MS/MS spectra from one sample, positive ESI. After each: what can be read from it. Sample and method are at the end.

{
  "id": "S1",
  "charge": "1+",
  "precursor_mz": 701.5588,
  "msms": [[60.081, 6, "C3H10N+"], [86.096, 31, "C5H12N+"], [125.000, 23, "C2H6O4P+"], [184.073, 100, "C5H15NO4P+"]]
}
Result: Level 3: SM 34:2;O2 | C39H77N2O6P | [M+H]+. Retention 3.5 min.

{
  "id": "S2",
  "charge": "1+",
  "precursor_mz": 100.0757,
  "msms": [[55.055, 19, "C4H7+ loss of CH3NO"], [56.050, 12, "C3H6N+ loss of C2H4O"], [57.070, 8, "C4H9+ loss of HNCO"], [72.045, 4, "C3H6NO+ loss of C2H4"], [72.081, 4, "C4H10N+ loss of CO"], [82.065, 6, "C5H8N+ loss of H2O"], [83.013, 3], [83.049, 10, "C5H7O+ loss of NH3"], [83.086, 6], [100.076, 100, "C5H10NO+ precursor"]]
}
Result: The ion is C5H10NO+. Retention 3.5 min.

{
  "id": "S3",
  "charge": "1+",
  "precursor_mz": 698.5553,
  "msms": [[56.050, 8, "C3H6N+"], [67.054, 8, "C5H7+"], [81.070, 7, "C6H9+"], [82.065, 22, "C5H8N+"], [95.086, 6, "C7H11+"], [96.081, 5, "C6H10N+"], [252.269, 13, "C17H34N+"], [264.269, 100, "C18H34N+"], [518.493, 23, "C34H64NO2+"], [520.509, 5, "C34H66NO2+"]]
}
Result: Fragments are those of a hexosylceramide. Mass fits HexCer 18:1;O2/16:1, C40H75NO8, as [M+H]+. Double-bond positions are not determined. Retention 3.5 min.

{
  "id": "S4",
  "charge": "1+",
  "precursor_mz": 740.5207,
  "msms": [[57.070, 40, "C4H9+"], [67.054, 40, "C5H7+"], [71.086, 24, "C5H11+"], [79.054, 25, "C6H7+"], [81.070, 35, "C6H9+"], [91.054, 47, "C7H7+"], [95.086, 39, "C7H11+"], [105.070, 24, "C8H9+"], [313.274, 58, "C19H37O3+"], [599.503, 100, "C39H67O4+"]]
}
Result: The ion is C41H75NO8P+. Class: Glycerophospholipids. Retention 3.7 min.

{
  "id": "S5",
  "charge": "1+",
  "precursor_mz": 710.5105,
  "msms": [[67.054, 42, "C5H7+"], [79.054, 33, "C6H7+"], [81.070, 31, "C6H9+"], [91.054, 43, "C7H7+"], [93.070, 29, "C7H9+"], [95.086, 27, "C7H11+"], [105.070, 24, "C8H9+"], [119.086, 19, "C9H11+"], [350.246, 40, "C17H37NO4P+"], [361.274, 100, "C23H37O3+"]]
}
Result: The ion is C40H73NO7P+. Class: Glycerophospholipids. Retention 3.7 min.

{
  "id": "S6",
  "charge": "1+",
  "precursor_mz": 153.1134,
  "msms": [[70.065, 42, "C4H8N+ loss of C3H5N3"], [83.049, 58], [85.076, 23, "C4H9N2+ loss of C3H4N2"], [95.060, 27, "C5H7N2+ loss of C2H6N2"], [110.035, 76], [110.071, 29, "C5H8N3+ loss of C2H5N"], [111.092, 30, "C6H11N2+ loss of CH2N2"], [112.087, 94, "C5H10N3+ loss of C2H3N"], [136.087, 23, "C7H10N3+ loss of NH3"], [153.113, 100, "C7H13N4+ precursor"]]
}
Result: The ion is C7H13N4+. Retention 3.6 min.

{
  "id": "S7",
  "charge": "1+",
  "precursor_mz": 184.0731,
  "msms": [[60.081, 14, "C3H10N+"], [71.073, 6], [72.081, 3, "C4H10N+"], [86.096, 71, "C5H12N+ loss of H3PO4"], [98.984, 10, "H4O4P+ loss of C5H11N"], [125.000, 56, "C2H6O4P+ loss of C3H9N"], [184.073, 100, "C5H15NO4P+ precursor"]]
}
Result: The ion is C5H15NO4P+. May be an in-source fragment. Retention 3.7 min.

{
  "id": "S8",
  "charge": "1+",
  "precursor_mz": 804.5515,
  "msms": [[60.081, 6, "C3H10N+"], [86.096, 32, "C5H12N+"], [98.984, 4, "H4O4P+"], [125.000, 23, "C2H6O4P+"], [184.073, 100, "C5H15NO4P+"]]
}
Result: Level 3: PC 38:7 | C46H78NO8P | [M+H]+. Retention 3.6 min.

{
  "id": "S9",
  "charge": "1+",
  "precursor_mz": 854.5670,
  "msms": [[60.081, 5, "C3H10N+"], [71.073, 4], [86.096, 32, "C5H12N+"], [98.984, 4, "H4O4P+"], [125.000, 21, "C2H6O4P+"], [184.073, 100, "C5H15NO4P+"]]
}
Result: [M+H]+ of PC 42:10, C50H80NO8P (rule-based lipid annotation). Retention 3.7 min.

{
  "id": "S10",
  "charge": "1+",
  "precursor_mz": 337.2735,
  "msms": [[55.055, 54, "C4H7+"], [67.054, 87, "C5H7+"], [69.070, 49, "C5H9+"], [81.070, 100, "C6H9+"], [91.054, 36, "C7H7+"], [93.070, 52, "C7H9+"], [95.086, 88, "C7H11+"], [109.101, 42, "C8H13+"], [121.101, 33, "C9H13+"], [337.274, 95, "C21H37O3+ precursor"]]
}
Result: The ion is C21H37O3+. Retention 3.4 min.

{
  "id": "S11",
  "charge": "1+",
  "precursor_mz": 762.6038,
  "msms": [[60.045, 16, "C2H6NO+"], [60.081, 7, "C3H10N+"], [71.073, 4], [86.096, 30, "C5H12N+"], [125.000, 21, "C2H6O4P+"], [184.073, 100, "C5H15NO4P+"], [264.269, 6, "C18H34N+"], [282.279, 10, "C18H36NO+"], [582.545, 14, "C36H72NO4+"], [600.556, 5, "C36H74NO5+"]]
}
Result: Level 3: PC 34:0 | C42H84NO8P | [M+H]+. Retention 3.6 min.

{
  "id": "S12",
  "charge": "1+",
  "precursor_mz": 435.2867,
  "msms": [[57.034, 5, "C3H5O+"], [67.054, 7, "C5H7+"], [69.070, 4, "C5H9+"], [81.070, 10, "C6H9+"], [95.086, 10, "C7H11+"], [109.101, 5, "C8H13+"], [113.000, 100, "CH6O4P+"], [169.026, 69, "C4H10O5P+"], [187.037, 8, "C4H12O6P+"]]
}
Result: Likely formula C22H43O6P ([M+H]+, ion C22H44O6P+). Retention 3.5 min.
Chance of each structure for C22H43O6P [M+H]+: CCCCCCCCC=CCCCCCCC=COCC(O)COP(=O)(O)OC (in silico) (0.15); none of these (0.85)

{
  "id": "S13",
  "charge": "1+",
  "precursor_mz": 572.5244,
  "msms": [[55.055, 13, "C4H7+"], [56.050, 12, "C3H6N+"], [60.045, 100, "C2H6NO+"], [69.070, 14, "C5H9+"], [86.060, 18, "C4H8NO+"], [264.269, 39, "C18H34N+"], [282.279, 67, "C18H36NO+"], [300.290, 17, "C18H38NO2+"], [536.504, 13, "C34H66NO3+ loss of 2 H2O"], [554.514, 82, "C34H68NO4+ loss of H2O"]]
}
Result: Likely formula C34H69NO5 ([M+H]+, ion C34H70NO5+). Class: Sphingolipids. Retention 3.4 min.

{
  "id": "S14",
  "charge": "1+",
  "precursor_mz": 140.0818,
  "msms": [[56.050, 11, "C3H6N+ loss of C3H4N2O"], [57.045, 10, "C2H5N2+ loss of C4H5NO"], [58.029, 16, "C2H4NO+ loss of C4H6N2"], [70.065, 13, "C4H8N+ loss of C2H2N2O"], [94.065, 10], [98.071, 100, "C4H8N3+ loss of C2H2O"], [99.055, 25, "C4H7N2O+ loss of C2H3N"], [116.972, 12], [122.071, 52, "C6H8N3+ loss of H2O"], [140.082, 70, "C6H10N3O+ precursor"]]
}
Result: Likely formula C6H9N3O ([M+H]+, ion C6H10N3O+). Retention 3.7 min.

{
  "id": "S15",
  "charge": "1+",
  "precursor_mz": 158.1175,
  "msms": [[56.050, 35, "C3H6N+"], [69.070, 17, "C5H9+ loss of C3H7NO2"], [70.065, 14, "C4H8N+ loss of C4H8O2"], [86.096, 38, "C5H12N+ loss of C3H4O2"], [98.060, 6, "C5H8NO+ loss of C3H8O"], [102.055, 23, "C4H8NO2+ loss of C4H8"], [112.076, 20, "C6H10NO+ loss of C2H6O"], [112.112, 100, "C7H14N+ loss of CH2O2"], [130.123, 7, "C7H16NO+ loss of CO"], [158.118, 32, "C8H16NO2+ precursor"]]
}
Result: Likely formula C8H15NO2 ([M+H]+, ion C8H16NO2+). Retention 3.6 min.
Chance of each structure for C8H15NO2 [M+H]+: 2-(ethenylamino)-4-methylpentanoic acid, C=CNC(CC(C)C)C(=O)O (0.13); 2-methyl-4-(2-methylpropyl)-1,3-oxazolidin-5-one, CC(C)CC1NC(C)OC1=O (0.04); none of these (0.83)

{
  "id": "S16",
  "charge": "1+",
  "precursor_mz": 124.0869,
  "msms": [[56.050, 1, "C3H6N+ loss of C3H4N2"], [68.049, 1, "C4H6N+ loss of C2H4N2"], [78.034, 2, "C5H4N+ loss of CH6N2"], [80.050, 14, "C5H6N+ loss of CH4N2"], [81.045, 2, "C4H5N2+ loss of C2H5N"], [81.053, 2], [83.060, 11, "C4H7N2+ loss of C2H3N"], [96.044, 11], [107.060, 5, "C6H7N2+ loss of NH3"], [124.087, 100, "C6H10N3+ precursor"]]
}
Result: The ion is C6H10N3+. Retention 3.6 min.

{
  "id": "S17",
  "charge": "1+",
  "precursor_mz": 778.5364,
  "msms": [[60.081, 7, "C3H10N+"], [71.073, 4], [86.096, 35, "C5H12N+"], [98.984, 5, "H4O4P+"], [125.000, 24, "C2H6O4P+"], [184.073, 100, "C5H15NO4P+"]]
}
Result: Level 3: PC 36:6 | C44H76NO8P | [M+H]+. Sum composition; the individual chains are not resolved. Retention 3.6 min.

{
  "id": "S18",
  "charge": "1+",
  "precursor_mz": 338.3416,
  "msms": [[55.055, 41, "C4H7+"], [57.070, 44, "C4H9+"], [69.070, 62, "C5H9+"], [71.086, 21, "C5H11+"], [81.070, 29, "C6H9+"], [83.086, 47, "C6H11+"], [95.086, 28, "C7H11+"], [97.101, 36, "C7H13+"], [321.315, 32, "C22H41O+ loss of NH3"], [338.342, 100, "C22H44NO+ precursor"]]
}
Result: FA 22:1 amide, C22H43NO, [M+H]+ (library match). The chain is known only by its carbons and double bonds. Class: fatty acid amide. Retention 3.4 min.

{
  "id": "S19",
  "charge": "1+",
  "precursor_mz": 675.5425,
  "msms": [[60.081, 6, "C3H10N+"], [86.096, 31, "C5H12N+"], [125.000, 23, "C2H6O4P+"], [184.073, 100, "C5H15NO4P+"]]
}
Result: Lipid: SM 32:1;O2 (C37H75N2O6P, [M+H]+). Retention 3.4 min.

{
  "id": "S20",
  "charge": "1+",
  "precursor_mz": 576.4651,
  "msms": [[57.070, 35, "C4H9+"], [71.086, 21, "C5H11+"], [73.028, 24, "C3H5O2+"], [77.006, 11, "C2H5OS+"], [85.101, 11, "C6H13+"], [97.101, 8, "C7H13+"], [105.001, 100, "C3H5O2S+"], [273.188, 8, "C15H29O2S+"], [345.210, 13], [531.408, 15, "C30H59O5S+ loss of C2H7N"]]
}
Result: Likely formula C32H62O5S ([M+NH4]+, ion C32H66NO5S+). Retention 3.7 min.
Chance of each structure for C32H62O5S [M+NH4]+: CCCCCCCCCCCCCCOC(=O)CCS(=O)CCC(=O)OCCCCCCCCCCCC (in silico) (0.20); none of these (0.80)

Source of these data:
Source: Mus musculus
Mass spectrometer: Q Exactive
Setting: 5 cm from anus
Treatment: Trypanosoma cruzi infection
Material: large intestine tissue
Time: 89 days post infection
Health: Chagas disease
Method: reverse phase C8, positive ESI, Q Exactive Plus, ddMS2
Title: Mice GIMap Large-Intestine Positive
Repository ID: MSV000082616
